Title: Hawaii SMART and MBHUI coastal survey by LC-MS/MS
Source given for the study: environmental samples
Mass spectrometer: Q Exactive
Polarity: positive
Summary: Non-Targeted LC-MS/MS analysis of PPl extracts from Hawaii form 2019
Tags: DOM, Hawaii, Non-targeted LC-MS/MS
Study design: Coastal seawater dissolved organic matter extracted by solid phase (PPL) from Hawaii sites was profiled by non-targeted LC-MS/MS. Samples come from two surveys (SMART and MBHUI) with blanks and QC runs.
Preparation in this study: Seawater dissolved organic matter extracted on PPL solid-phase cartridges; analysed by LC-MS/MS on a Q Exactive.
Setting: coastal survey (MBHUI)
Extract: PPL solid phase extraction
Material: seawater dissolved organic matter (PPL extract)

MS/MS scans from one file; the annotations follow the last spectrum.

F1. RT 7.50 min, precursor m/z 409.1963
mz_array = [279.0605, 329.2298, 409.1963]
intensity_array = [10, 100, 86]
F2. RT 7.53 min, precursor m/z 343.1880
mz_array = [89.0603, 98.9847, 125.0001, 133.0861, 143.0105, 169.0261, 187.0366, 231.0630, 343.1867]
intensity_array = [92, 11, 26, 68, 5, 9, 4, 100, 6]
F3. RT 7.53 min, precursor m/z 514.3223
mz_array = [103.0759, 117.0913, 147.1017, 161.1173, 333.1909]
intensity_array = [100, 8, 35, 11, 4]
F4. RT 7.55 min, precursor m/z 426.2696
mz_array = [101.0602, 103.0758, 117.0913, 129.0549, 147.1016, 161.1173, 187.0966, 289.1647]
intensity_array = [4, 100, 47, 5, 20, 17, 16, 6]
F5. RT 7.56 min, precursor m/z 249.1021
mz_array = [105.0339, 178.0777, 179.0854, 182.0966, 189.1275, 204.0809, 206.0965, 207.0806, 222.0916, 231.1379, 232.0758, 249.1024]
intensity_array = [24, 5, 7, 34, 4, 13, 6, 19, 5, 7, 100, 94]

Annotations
F1 (409.1963): Likely formula C16H35O8P ([M+Na]+, ion C16H35NaO8P+). Likely class: Organic phosphoric acids and derivatives. Another ion of the same compound would help confirm this.
F2 (343.1880): Likely formula C14H31O7P ([M+H]+, ion C14H32O7P+). Likely class: Organic phosphoric acids and derivatives.
Chance of each structure for C14H31O7P [M+H]+: 2-[2-(2-octoxyethoxy)ethoxy]ethyl dihydrogen phosphate, CCCCCCCCOCCOCCOCCOP(=O)(O)O: 0.09 | CCCCCCCCOP(=O)(O)OCCOCCOCCO (in silico): 0.04 | not listed: 0.87
F3 (514.3223): Main product ions: 147.1017 C7H15O3+, 103.0759 C5H11O2+. Likely formula C23H44O11 ([M+NH4]+, ion C23H48NO11+).
F4 (426.2696): Likely formula C19H36O9 ([M+NH4]+, ion C19H40NO9+).
F5 (249.1021): Fragments: 232.0758 C16H10NO+, 182.0966 C13H12N+, 105.0339 C7H5O+. Likely formula C16H12N2O ([M+H]+, ion C16H13N2O+).
Chance of each structure for C16H12N2O [M+H]+: 2-cyano-3,3-diphenylprop-2-enamide, N#CC(C(N)=O)=C(c1ccccc1)c1ccccc1: 0.51 | 5-imino-3,4-diphenylpyrrol-2-one, N=C1NC(=O)C(c2ccccc2)=C1c1ccccc1: 0.03 | not listed: 0.46
